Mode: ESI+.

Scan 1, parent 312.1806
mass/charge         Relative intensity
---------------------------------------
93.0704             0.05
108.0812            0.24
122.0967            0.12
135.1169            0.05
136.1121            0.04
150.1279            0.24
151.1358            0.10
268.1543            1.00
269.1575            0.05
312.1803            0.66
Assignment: The ion is C16H26NO5+. Confidence 0.96. CE 27.5.
Peaks:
- 93.0704 C7H9+
- 108.0812 C7H10N+
- 122.0967 C8H12N+
- 135.1169 C10H15+
- 150.1279 C10H16N+
- 268.1543 C14H22NO4+
- 312.1803 C16H26NO5+ precursor

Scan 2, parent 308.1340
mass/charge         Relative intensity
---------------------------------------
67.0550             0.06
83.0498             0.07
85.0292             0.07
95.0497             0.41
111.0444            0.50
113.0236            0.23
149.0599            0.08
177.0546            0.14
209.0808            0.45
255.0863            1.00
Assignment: C12H22NO8+; most likely C12H18O8 as [M+NH4]+. No structure assigned. Confidence 0.98. CE 27.5.
Peaks:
- 67.0550 C5H7+
- 83.0498 C5H7O+
- 85.0292 C4H5O2+
- 95.0497 C6H7O+
- 111.0444 C6H7O2+
- 113.0236 C5H5O3+
- 149.0599 C9H9O2+
- 177.0546 C10H9O3+
- 209.0808 C11H13O4+
- 255.0863 C12H15O6+

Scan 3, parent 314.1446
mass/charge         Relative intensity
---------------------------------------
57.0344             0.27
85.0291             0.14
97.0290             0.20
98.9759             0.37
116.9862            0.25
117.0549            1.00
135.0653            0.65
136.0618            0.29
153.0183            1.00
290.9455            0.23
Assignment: C11H24NO9+; most likely C11H20O9 as [M+NH4]+. No structure assigned. Confidence 0.99. CE 27.5.
Peaks:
- 57.0344 C3H5O+
- 85.0291 C4H5O2+
- 97.0290 C5H5O2+
- 117.0549 C5H9O3+
- 135.0653 C5H11O4+
- 153.0183 C7H5O4+

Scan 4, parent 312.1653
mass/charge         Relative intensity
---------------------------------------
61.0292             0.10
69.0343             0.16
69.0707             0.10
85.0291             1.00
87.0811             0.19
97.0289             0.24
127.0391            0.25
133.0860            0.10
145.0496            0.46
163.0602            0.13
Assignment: C12H26NO8+; most likely C12H22O8 as [M+NH4]+. No structure assigned. Confidence 0.95. CE 27.5.
Peaks:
- 61.0292 C2H5O2+
- 69.0343 C4H5O+
- 69.0707 C5H9+
- 85.0291 C4H5O2+
- 87.0811 C5H11O+
- 97.0289 C5H5O2+
- 127.0391 C6H7O3+
- 133.0860 C6H13O3+
- 145.0496 C6H9O4+
- 163.0602 C6H11O5+

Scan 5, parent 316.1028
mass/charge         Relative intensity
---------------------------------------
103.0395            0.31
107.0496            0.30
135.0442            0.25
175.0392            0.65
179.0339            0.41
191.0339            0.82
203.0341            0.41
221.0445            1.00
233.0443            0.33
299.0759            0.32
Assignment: The ion is C13H18NO8+. Confidence 0.99. CE 27.5.
Peaks:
- 103.0395 C4H7O3+
- 107.0496 C7H7O+
- 135.0442 C8H7O2+
- 175.0392 C10H7O3+
- 179.0339 C9H7O4+
- 191.0339 C10H7O4+
- 203.0341 C11H7O4+
- 221.0445 C11H9O5+
- 233.0443 C12H9O5+
- 299.0759 C13H15O8+

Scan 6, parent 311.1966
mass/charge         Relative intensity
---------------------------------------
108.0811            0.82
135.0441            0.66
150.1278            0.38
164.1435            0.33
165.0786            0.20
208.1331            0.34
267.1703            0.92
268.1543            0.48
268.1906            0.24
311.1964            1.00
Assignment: Tentative composition C16H27N2O4+. Confidence 0.81. CE 27.5.
Peaks:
- 108.0811 C7H10N+
- 135.0441 C8H7O2+
- 150.1278 C10H16N+
- 164.1435 C11H18N+
- 165.0786 C9H11NO2+•
- 208.1331 C12H18NO2+
- 267.1703 C14H23N2O3+
- 268.1543 C14H22NO4+
- 268.1906 C15H26NO3+
- 311.1964 C16H27N2O4+ precursor

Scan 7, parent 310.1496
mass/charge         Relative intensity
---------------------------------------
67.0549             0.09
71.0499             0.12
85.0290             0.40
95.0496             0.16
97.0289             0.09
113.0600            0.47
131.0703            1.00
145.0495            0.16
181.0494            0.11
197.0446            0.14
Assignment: C12H24NO8+; most likely C12H20O8 as [M+NH4]+. No structure assigned. Confidence 0.95. CE 27.5.
Peaks:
- 67.0549 C5H7+
- 71.0499 C4H7O+
- 85.0290 C4H5O2+
- 95.0496 C6H7O+
- 97.0289 C5H5O2+
- 113.0600 C6H9O2+
- 131.0703 C6H11O3+
- 145.0495 C6H9O4+
- 181.0494 C9H9O4+
- 197.0446 C9H9O5+

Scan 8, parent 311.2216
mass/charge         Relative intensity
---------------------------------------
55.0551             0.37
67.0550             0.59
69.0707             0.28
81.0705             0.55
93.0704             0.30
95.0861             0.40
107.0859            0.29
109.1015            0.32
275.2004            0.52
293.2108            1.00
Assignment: The ion is C18H31O4+. Confidence 1.00. CE 27.5.
Peaks:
- 55.0551 C4H7+
- 67.0550 C5H7+
- 69.0707 C5H9+
- 81.0705 C6H9+
- 93.0704 C7H9+
- 95.0861 C7H11+
- 107.0859 C8H11+
- 109.1015 C8H13+
- 275.2004 C18H27O2+
- 293.2108 C18H29O3+

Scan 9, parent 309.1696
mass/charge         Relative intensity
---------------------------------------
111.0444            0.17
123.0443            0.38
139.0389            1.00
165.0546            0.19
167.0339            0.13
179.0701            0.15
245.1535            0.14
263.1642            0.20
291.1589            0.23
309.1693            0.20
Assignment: The ion is C17H25O5+. Confidence 0.99. CE 27.5.
Peaks:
- 111.0444 C6H7O2+
- 123.0443 C7H7O2+
- 139.0389 C7H7O3+
- 165.0546 C9H9O3+
- 167.0339 C8H7O4+
- 179.0701 C10H11O3+
- 245.1535 C16H21O2+
- 263.1642 C16H23O3+
- 291.1589 C17H23O4+
- 309.1693 C17H25O5+ precursor

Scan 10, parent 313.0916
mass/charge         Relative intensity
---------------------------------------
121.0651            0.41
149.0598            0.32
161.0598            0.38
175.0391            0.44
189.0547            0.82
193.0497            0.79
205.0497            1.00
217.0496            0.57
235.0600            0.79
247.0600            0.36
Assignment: C14H17O8+; most likely C14H16O8 as [M+H]+. No structure assigned. Confidence 0.85. CE 27.5.
Peaks:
- 121.0651 C8H9O+
- 149.0598 C9H9O2+
- 161.0598 C10H9O2+
- 175.0391 C10H7O3+
- 189.0547 C11H9O3+
- 193.0497 C10H9O4+
- 205.0497 C11H9O4+
- 217.0496 C12H9O4+
- 235.0600 C12H11O5+
- 247.0600 C13H11O5+
Possible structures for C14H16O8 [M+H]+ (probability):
- 0.10 Cc1c(O)cc2c(c1O)C1OC(CO)C(O)C(O)C1OC2=O
- 0.05 CC(=O)c1c(O)cc(O)c2c1OC1(C2)OC(CO)C(O)C1O
- 0.85 not listed

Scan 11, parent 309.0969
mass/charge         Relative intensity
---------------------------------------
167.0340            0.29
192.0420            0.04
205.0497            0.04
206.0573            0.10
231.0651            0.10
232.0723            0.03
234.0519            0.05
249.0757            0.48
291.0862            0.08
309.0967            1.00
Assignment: The ion is C15H17O7+. Class: Benzopyrans. Confidence 1.00. CE 27.5.
Peaks:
- 167.0340 C8H7O4+
- 205.0497 C11H9O4+
- 206.0573 C11H10O4+•
- 231.0651 C13H11O4+
- 249.0757 C13H13O5+
- 291.0862 C15H15O6+
- 309.0967 C15H17O7+ precursor

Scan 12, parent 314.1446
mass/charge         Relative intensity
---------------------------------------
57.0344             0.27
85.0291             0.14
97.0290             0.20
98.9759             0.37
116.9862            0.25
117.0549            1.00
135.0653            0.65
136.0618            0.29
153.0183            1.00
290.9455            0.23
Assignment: C11H24NO9+; most likely C11H20O9 as [M+NH4]+. No structure assigned. Confidence 0.99. CE 27.5.
Peaks:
- 57.0344 C3H5O+
- 85.0291 C4H5O2+
- 97.0290 C5H5O2+
- 117.0549 C5H9O3+
- 135.0653 C5H11O4+
- 153.0183 C7H5O4+

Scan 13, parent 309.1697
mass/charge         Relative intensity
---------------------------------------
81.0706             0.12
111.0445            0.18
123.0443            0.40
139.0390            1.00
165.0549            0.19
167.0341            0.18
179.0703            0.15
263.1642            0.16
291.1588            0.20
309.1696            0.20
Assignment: The ion is C17H25O5+. Confidence 0.99. CE 27.5.
Peaks:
- 81.0706 C6H9+
- 111.0445 C6H7O2+
- 123.0443 C7H7O2+
- 139.0390 C7H7O3+
- 165.0549 C9H9O3+
- 167.0341 C8H7O4+
- 179.0703 C10H11O3+
- 263.1642 C16H23O3+
- 291.1588 C17H23O4+
- 309.1696 C17H25O5+ precursor

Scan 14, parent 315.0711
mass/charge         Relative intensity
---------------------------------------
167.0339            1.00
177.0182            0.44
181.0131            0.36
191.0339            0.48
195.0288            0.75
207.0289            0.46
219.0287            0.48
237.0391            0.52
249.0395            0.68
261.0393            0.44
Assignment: The ion is C13H15O9+. Confidence 0.99. CE 27.5.
Peaks:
- 167.0339 C8H7O4+
- 177.0182 C9H5O4+
- 181.0131 C8H5O5+
- 191.0339 C10H7O4+
- 195.0288 C9H7O5+
- 207.0289 C10H7O5+
- 219.0287 C11H7O5+
- 237.0391 C11H9O6+
- 249.0395 C12H9O6+
- 261.0393 C13H9O6+

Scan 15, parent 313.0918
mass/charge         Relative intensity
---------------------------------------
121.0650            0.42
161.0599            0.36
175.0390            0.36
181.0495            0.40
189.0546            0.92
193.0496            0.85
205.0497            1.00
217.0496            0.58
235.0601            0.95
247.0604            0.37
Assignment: C14H17O8+; most likely C14H16O8 as [M+H]+. No structure assigned. Confidence 0.85. CE 27.5.
Peaks:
- 121.0650 C8H9O+
- 161.0599 C10H9O2+
- 175.0390 C10H7O3+
- 181.0495 C9H9O4+
- 189.0546 C11H9O3+
- 193.0496 C10H9O4+
- 205.0497 C11H9O4+
- 217.0496 C12H9O4+
- 235.0601 C12H11O5+
- 247.0604 C13H11O5+
Possible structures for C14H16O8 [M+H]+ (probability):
- 0.10 Cc1c(O)cc2c(c1O)C1OC(CO)C(O)C(O)C1OC2=O
- 0.05 CC(=O)c1c(O)cc(O)c2c1OC1(C2)OC(CO)C(O)C1O
- 0.85 not listed

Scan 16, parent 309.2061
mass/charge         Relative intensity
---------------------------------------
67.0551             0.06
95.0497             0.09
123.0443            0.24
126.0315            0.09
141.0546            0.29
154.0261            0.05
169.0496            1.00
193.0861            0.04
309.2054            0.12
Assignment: C18H29O4+; most likely C18H28O4 as [M+H]+. No structure assigned. Confidence 1.00. CE 27.5.
Peaks:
- 67.0551 C5H7+
- 95.0497 C6H7O+
- 123.0443 C7H7O2+
- 141.0546 C7H9O3+
- 169.0496 C8H9O4+
- 193.0861 C11H13O3+
- 309.2054 C18H29O4+ precursor
Possible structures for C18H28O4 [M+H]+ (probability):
- 0.38 5-O-Methylembelin, CCCCCCCCCCCC1=C(O)C(=O)C=C(OC)C1=O
- 0.03 CCCCCCCCCCCC1=C(O)C(=O)C(C)=C(O)C1=O
- 0.59 not listed

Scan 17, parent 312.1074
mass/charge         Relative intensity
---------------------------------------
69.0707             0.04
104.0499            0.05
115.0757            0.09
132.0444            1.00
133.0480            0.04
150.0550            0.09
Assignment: C14H18NO7+; most likely C14H17NO7 as [M+H]+. No structure assigned. Confidence 0.99. CE 27.5.
Peaks:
- 69.0707 C5H9+
- 104.0499 C7H6N+
- 115.0757 C6H11O2+
- 132.0444 C8H6NO+
- 150.0550 C8H8NO2+
Possible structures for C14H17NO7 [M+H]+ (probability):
- 0.36 OCC1OC(OC2C(O)=Nc3ccccc32)C(O)C(O)C1O
- 0.06 Dhurrin, N#CC(OC1OC(CO)C(O)C(O)C1O)c1ccc(O)cc1
- 0.06 N#CC(OC1OC(CO)C(O)C(O)C1O)c1cccc(O)c1
- 0.05 OCC1OC(On2cc(O)c3ccccc32)C(O)C(O)C1O
- 0.47 not listed

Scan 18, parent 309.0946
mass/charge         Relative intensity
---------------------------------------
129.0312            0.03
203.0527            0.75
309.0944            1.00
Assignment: C13H18NaO7+; most likely C13H18O7 as [M+Na]+. No structure assigned. Confidence 0.99. CE 27.5.
Peaks:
- 203.0527 C6H12NaO6+
- 309.0944 C13H18NaO7+ precursor
Possible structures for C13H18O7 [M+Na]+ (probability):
- 0.47 2-hydroxybenzyl beta-d-glucopyranoside, OCC1OC(OCc2ccccc2O)C(O)C(O)C1O
- 0.53 not listed

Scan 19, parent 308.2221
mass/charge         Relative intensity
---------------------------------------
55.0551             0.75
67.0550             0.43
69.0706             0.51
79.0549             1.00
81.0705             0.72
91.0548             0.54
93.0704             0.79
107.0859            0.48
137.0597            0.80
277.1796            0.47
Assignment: The ion is C18H30NO3+. Confidence 1.00. CE 27.5.
Peaks:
- 55.0551 C4H7+
- 67.0550 C5H7+
- 69.0706 C5H9+
- 79.0549 C6H7+
- 81.0705 C6H9+
- 91.0548 C7H7+
- 93.0704 C7H9+
- 107.0859 C8H11+
- 137.0597 C8H9O2+
- 277.1796 C17H25O3+

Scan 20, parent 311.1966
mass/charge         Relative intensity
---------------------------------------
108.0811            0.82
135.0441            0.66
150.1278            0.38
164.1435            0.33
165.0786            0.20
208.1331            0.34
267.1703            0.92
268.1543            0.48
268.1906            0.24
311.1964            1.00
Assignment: Tentative composition C16H27N2O4+. Confidence 0.81. CE 27.5.
Peaks:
- 108.0811 C7H10N+
- 135.0441 C8H7O2+
- 150.1278 C10H16N+
- 164.1435 C11H18N+
- 165.0786 C9H11NO2+•
- 208.1331 C12H18NO2+
- 267.1703 C14H23N2O3+
- 268.1543 C14H22NO4+
- 268.1906 C15H26NO3+
- 311.1964 C16H27N2O4+ precursor

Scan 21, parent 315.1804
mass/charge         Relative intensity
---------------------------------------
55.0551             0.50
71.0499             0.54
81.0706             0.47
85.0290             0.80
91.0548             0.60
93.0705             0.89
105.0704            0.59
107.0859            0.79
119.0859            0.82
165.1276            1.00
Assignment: The ion is C16H27O6+. Confidence 0.99. CE 27.5.
Peaks:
- 55.0551 C4H7+
- 71.0499 C4H7O+
- 81.0706 C6H9+
- 85.0290 C4H5O2+
- 91.0548 C7H7+
- 93.0705 C7H9+
- 105.0704 C8H9+
- 107.0859 C8H11+
- 119.0859 C9H11+
- 165.1276 C11H17O+

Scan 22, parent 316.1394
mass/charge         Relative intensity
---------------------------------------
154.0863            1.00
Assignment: C14H22NO7+; most likely C14H21NO7 as [M+H]+. No structure assigned. Confidence 0.91. CE 27.5.
Peaks:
- 154.0863 C8H12NO2+

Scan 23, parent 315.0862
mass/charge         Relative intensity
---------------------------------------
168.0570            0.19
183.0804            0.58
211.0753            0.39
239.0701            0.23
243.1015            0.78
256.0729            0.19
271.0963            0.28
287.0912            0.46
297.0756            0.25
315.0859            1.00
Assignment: C17H15O6+; most likely C17H14O6 as [M+H]+. No structure assigned. Confidence 0.84. CE 27.5.
Peaks:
- 168.0570 C12H8O+•
- 183.0804 C13H11O+
- 211.0753 C14H11O2+
- 239.0701 C15H11O3+
- 243.1015 C15H15O3+
- 256.0729 C15H12O4+•
- 271.0963 C16H15O4+
- 287.0912 C16H15O5+
- 297.0756 C17H13O5+
- 315.0859 C17H15O6+ precursor

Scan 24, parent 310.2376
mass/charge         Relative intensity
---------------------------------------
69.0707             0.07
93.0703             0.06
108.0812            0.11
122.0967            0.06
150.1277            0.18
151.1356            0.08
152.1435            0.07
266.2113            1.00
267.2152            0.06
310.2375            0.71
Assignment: The ion is C18H32NO3+. Confidence 0.93. CE 27.5.
Peaks:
- 69.0707 C5H9+
- 93.0703 C7H9+
- 108.0812 C7H10N+
- 122.0967 C8H12N+
- 150.1277 C10H16N+
- 152.1435 C10H18N+
- 266.2113 C16H28NO2+
- 310.2375 C18H32NO3+ precursor

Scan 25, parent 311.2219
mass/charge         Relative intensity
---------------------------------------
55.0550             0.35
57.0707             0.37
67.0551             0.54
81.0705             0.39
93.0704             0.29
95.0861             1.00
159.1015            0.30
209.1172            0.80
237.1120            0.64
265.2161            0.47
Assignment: The ion is C18H31O4+. Confidence 1.00. CE 27.5.
Peaks:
- 55.0550 C4H7+
- 57.0707 C4H9+
- 67.0551 C5H7+
- 81.0705 C6H9+
- 93.0704 C7H9+
- 95.0861 C7H11+
- 159.1015 C8H15O3+
- 209.1172 C12H17O3+
- 265.2161 C17H29O2+

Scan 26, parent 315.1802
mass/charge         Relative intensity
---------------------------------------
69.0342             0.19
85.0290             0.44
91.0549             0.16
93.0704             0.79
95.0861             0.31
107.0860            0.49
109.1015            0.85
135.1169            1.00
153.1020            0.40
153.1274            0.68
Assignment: The ion is C16H27O6+. Confidence 0.99. CE 27.5.
Peaks:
- 69.0342 C4H5O+
- 85.0290 C4H5O2+
- 91.0549 C7H7+
- 93.0704 C7H9+
- 95.0861 C7H11+
- 107.0860 C8H11+
- 109.1015 C8H13+
- 135.1169 C10H15+
- 153.1274 C10H17O+

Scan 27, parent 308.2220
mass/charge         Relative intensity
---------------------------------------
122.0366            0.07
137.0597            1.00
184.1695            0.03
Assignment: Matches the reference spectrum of Dihydrocapsaicin. Formula C18H29NO3, ion [M+H]+, structure COc1cc(CNC(=O)CCCCCCC(C)C)ccc1O. Could also be n-vanillyldecanamide (CCCCCCCCCC(=O)NCc1ccc(O)c(OC)c1). CE 27.5.
Peaks:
- 137.0597 C8H9O2+
- 184.1695 C11H22NO+

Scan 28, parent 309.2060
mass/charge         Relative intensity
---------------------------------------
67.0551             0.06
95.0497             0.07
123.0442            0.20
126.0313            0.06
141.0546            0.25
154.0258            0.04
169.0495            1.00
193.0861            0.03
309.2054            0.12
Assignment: C18H29O4+; most likely C18H28O4 as [M+H]+. No structure assigned. Confidence 1.00. CE 27.5.
Peaks:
- 67.0551 C5H7+
- 95.0497 C6H7O+
- 123.0442 C7H7O2+
- 141.0546 C7H9O3+
- 169.0495 C8H9O4+
- 309.2054 C18H29O4+ precursor
Possible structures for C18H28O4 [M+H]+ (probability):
- 0.38 5-O-Methylembelin, CCCCCCCCCCCC1=C(O)C(=O)C=C(OC)C1=O
- 0.03 CCCCCCCCCCCC1=C(O)C(=O)C(C)=C(O)C1=O
- 0.59 not listed

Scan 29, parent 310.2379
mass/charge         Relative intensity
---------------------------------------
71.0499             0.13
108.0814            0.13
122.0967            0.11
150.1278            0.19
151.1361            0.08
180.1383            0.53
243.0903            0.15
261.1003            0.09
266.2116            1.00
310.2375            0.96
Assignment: The ion is C18H32NO3+. Confidence 0.99. CE 27.5.
Peaks:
- 71.0499 C4H7O+
- 108.0814 C7H10N+
- 122.0967 C8H12N+
- 150.1278 C10H16N+
- 180.1383 C11H18NO+
- 266.2116 C16H28NO2+
- 310.2375 C18H32NO3+ precursor

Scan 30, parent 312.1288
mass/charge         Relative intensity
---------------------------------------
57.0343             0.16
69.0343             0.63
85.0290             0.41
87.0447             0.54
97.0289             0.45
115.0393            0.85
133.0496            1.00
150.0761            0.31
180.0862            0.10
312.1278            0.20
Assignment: The ion is C11H22NO9+. Confidence 1.00. CE 27.5.
Peaks:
- 57.0343 C3H5O+
- 69.0343 C4H5O+
- 85.0290 C4H5O2+
- 87.0447 C4H7O2+
- 97.0289 C5H5O2+
- 115.0393 C5H7O3+
- 133.0496 C5H9O4+
- 150.0761 C5H12NO4+
- 180.0862 C6H14NO5+
- 312.1278 C11H22NO9+ precursor

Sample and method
Source given for the study: Ardisia japonica
Instrument: Q Exactive
Data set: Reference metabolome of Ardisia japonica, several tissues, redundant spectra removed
